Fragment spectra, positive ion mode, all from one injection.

MsmsSpectrum(Id=1, Pepmass=309.2062, Charge="1+", masses=np.array([55.0548, 67.0546, 69.0703, 71.0859, 79.0545, 81.0701, 83.0857, 85.1015, 91.0545, 93.0700, 95.0856, 97.1014, 99.0806, 105.0703, 107.0857, 109.1014, 125.0964, 135.0808, 150.1283, 151.1120, 153.0912, 165.0913, 166.0946, 171.1019, 175.1124, 177.1277, 179.1070, 180.1106, 193.1230, 194.1266, 205.1594, 245.1901, 263.2005, 273.1857, 291.1958, 292.1992]), heights=np.array([10, 44, 9, 10, 20, 29, 12, 4, 6, 25, 22, 14, 10, 5, 32, 28, 16, 14, 5, 12, 14, 80, 7, 30, 5, 10, 34, 6, 25, 5, 6, 22, 10, 6, 100, 18]), ion=["C4H7+", "C5H7+", "C5H9+", "", "C6H7+", "C6H9+", "C6H11+", "", "C7H7+", "C7H9+", "C7H11+", "C7H13+", "C6H11O+", "C8H9+", "C8H11+", "C8H13+", "C8H13O+", "C9H11O+", "", "C10H15O+", "C9H13O2+", "C10H13O2+", "", "C9H15O3+", "C12H15O+", "C12H17O+", "C11H15O2+", "", "C12H17O2+", "", "", "C17H25O+", "", "C18H25O2+", "C18H27O3+", ""])
Annotation: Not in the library, but it fragments like FA 18:4;O offset by +15.9949 = +O. That gives C18H28O4 ([M+H]+). The formula is firmer than the structure. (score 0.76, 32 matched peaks). Retention 322 s.

MsmsSpectrum(Id=2, Pepmass=589.3024, Charge="1+", masses=np.array([54.0010, 55.9321, 71.0858, 77.8854, 80.0545, 82.0840, 89.0599, 91.8915, 95.0858, 121.1016, 126.0222, 133.0862, 180.1021, 181.1057, 184.0268, 203.2578, 208.7554, 266.3289, 299.1391, 300.1425, 301.1552, 302.1581, 303.1707, 375.0289]), heights=np.array([6, 5, 6, 7, 6, 6, 19, 21, 7, 8, 8, 10, 100, 14, 7, 8, 7, 7, 91, 19, 100, 17, 32, 7]), ion=["", "", "C5H11+", "", "", "", "", "", "C7H11+", "C9H13+", "", "", "C10H14NO2+", "", "", "", "", "", "C17H19N2O3+", "", "C17H21N2O3+", "", "C17H23N2O3+", ""])
Annotation: Ion C33H41N4O6+, likely [M+H]+ of C33H40N4O6; structure open. Class: Tetrapyrroles and derivatives. Confidence 0.94. Retention 341 s.
Chance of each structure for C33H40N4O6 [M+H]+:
  C=CC1=C(C)C(Cc2[nH]c(Cc3[nH]c(CC4NC(=O)C(C)=C4C=C)c(C)c3CCC(=O)O)c(CCC(=O)O)c2C)NC1=O, p=30%
  not listed, p=70%

MsmsSpectrum(Id=3, Pepmass=344.2796, Charge="1+", masses=np.array([67.0548, 71.0859, 81.0701, 83.0860, 89.0599, 90.9769, 93.0702, 95.0856, 99.0807, 105.0338, 107.0859, 109.1015, 119.0494, 121.1018, 133.0864, 135.1173, 149.0600, 149.1330, 161.1328, 163.0755, 277.2173, 299.2014]), heights=np.array([7, 7, 15, 6, 11, 9, 9, 21, 6, 8, 6, 10, 23, 7, 6, 7, 84, 6, 6, 100, 9, 6]), ion=["C5H7+", "C5H11+", "C6H9+", "C6H11+", "", "", "C7H9+", "C7H11+", "C6H11O+", "C7H5O+", "C8H11+", "C8H13+", "C8H7O+", "C9H13+", "", "C10H15+", "C9H9O2+", "C11H17+", "C12H17+", "C10H11O2+", "C18H29O2+", ""])
Annotation: Ion formula C19H38NO4+; adduct and structure open. Confidence 0.99. Retention 319 s.

MsmsSpectrum(Id=4, Pepmass=524.3710, Charge="1+", masses=np.array([60.0812, 86.0966, 89.0598, 104.1071, 105.1105, 125.0001, 184.0738, 185.0772, 524.3727]), heights=np.array([6, 19, 5, 84, 5, 5, 100, 5, 4]), ion=["C3H10N+", "C5H12N+", "", "C5H14NO+", "", "C2H6O4P+", "C5H15NO4P+", "", "C26H55NO7P+ precursor"])
Annotation: Fragments are those of a lysophosphatidylcholine. Mass fits LPC 18:0, C26H54NO7P, as [M+H]+. Retention 354 s.

MsmsSpectrum(Id=5, Pepmass=333.2040, Charge="1+", masses=np.array([81.0702, 105.0337, 121.1014, 149.0600, 150.0633, 333.2043]), heights=np.array([5, 7, 4, 100, 29, 37]), ion=["C6H9+", "C7H5O+", "C9H13+", "C9H9O2+", "", "C18H30NaO4+ precursor"])
Annotation: Ion formula C18H30NaO4+; adduct and structure open. This ion alone may not settle the call. Confidence 0.97. Retention 321 s.

MsmsSpectrum(Id=6, Pepmass=335.2195, Charge="1+", masses=np.array([51.9695, 55.8906, 57.0703, 67.0546, 69.0339, 71.0859, 81.0338, 81.0700, 89.0597, 90.9769, 91.0544, 91.8904, 95.0856, 97.0648, 99.0806, 107.0860, 114.1295, 114.8411, 115.0758, 121.1015, 135.1171, 142.1091, 151.0979, 201.1359, 253.2874, 276.7630, 317.2470, 335.2197]), heights=np.array([4, 4, 7, 8, 9, 23, 6, 8, 9, 8, 7, 5, 12, 7, 23, 7, 4, 4, 6, 9, 6, 5, 5, 6, 5, 5, 6, 100]), ion=["", "", "C4H9+", "C5H7+", "C4H5O+", "C5H11+", "C5H5O+", "C6H9+", "", "", "C7H7+", "", "C7H11+", "C6H9O+", "C6H11O+", "C8H11+", "", "", "C6H11O2+", "C9H13+", "C10H15+", "", "", "", "", "", "", "C18H32NaO4+ precursor"])
Annotation: Ion formula C18H32NaO4+; adduct and structure open. This ion alone may not settle the call. Confidence 0.97. Retention 336 s.

MsmsSpectrum(Id=7, Pepmass=415.3221, Charge="1+", masses=np.array([57.0704, 59.0497, 69.0702, 81.0701, 83.0491, 91.8907, 93.0699, 95.0856, 97.0649, 105.0701, 107.0857, 109.1015, 117.0702, 119.0858, 120.0892, 121.1016, 123.1172, 133.0652, 133.1015, 135.0808, 135.1173, 145.1016, 147.1169, 149.1328, 161.0964, 161.1328, 173.0966, 175.1120, 180.1933, 243.2111, 245.0817, 261.2210, 317.1794, 335.1892, 397.3108, 415.3221]), heights=np.array([6, 6, 8, 26, 5, 6, 7, 26, 9, 6, 22, 25, 7, 100, 12, 19, 10, 33, 12, 12, 19, 9, 14, 11, 8, 16, 8, 13, 5, 7, 6, 8, 13, 21, 24, 73]), ion=["C4H9+", "C3H7O+", "C5H9+", "C6H9+", "C5H7O+", "", "C7H9+", "C7H11+", "C6H9O+", "C8H9+", "C8H11+", "C8H13+", "C9H9+", "C9H11+", "", "C9H13+", "C9H15+", "C9H9O+", "C10H13+", "C9H11O+", "C10H15+", "C11H13+", "C11H15+", "C11H17+", "C11H13O+", "C12H17+", "C12H13O+", "C12H15O+", "", "C18H27+", "", "C18H29O+", "", "", "C27H41O2+", "C27H43O3+ precursor"])
Annotation: Ion formula probably C27H43O3+. Confidence 0.86. Retention 326 s.

MsmsSpectrum(Id=8, Pepmass=400.3425, Charge="1+", masses=np.array([55.0548, 57.0704, 58.0738, 60.0813, 83.0858, 85.0286, 95.0856, 98.9843, 101.0963, 143.0108, 199.0735, 200.0768, 264.2693, 299.1618, 300.1655, 341.2687, 343.2221, 400.3426]), heights=np.array([15, 41, 6, 11, 15, 100, 4, 8, 16, 10, 46, 12, 4, 12, 9, 7, 10, 34]), ion=["C4H7+", "C4H9+", "", "C3H10N+", "C6H11+", "C4H5O2+", "C7H11+", "", "C6H13O+", "", "", "", "C18H34N+", "", "", "C20H37O4+", "", "C23H46NO4+ precursor"])
Annotation: Fragments are those of a acylcarnitine. Mass fits CAR 16:0, C23H45NO4, as [M+H]+. Retention 336 s.

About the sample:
Species: Homo sapiens
MS platform: Q Exactive
Study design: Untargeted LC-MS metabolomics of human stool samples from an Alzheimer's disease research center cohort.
Material: stool
Dataset: U19 Stanford ADRC Samples
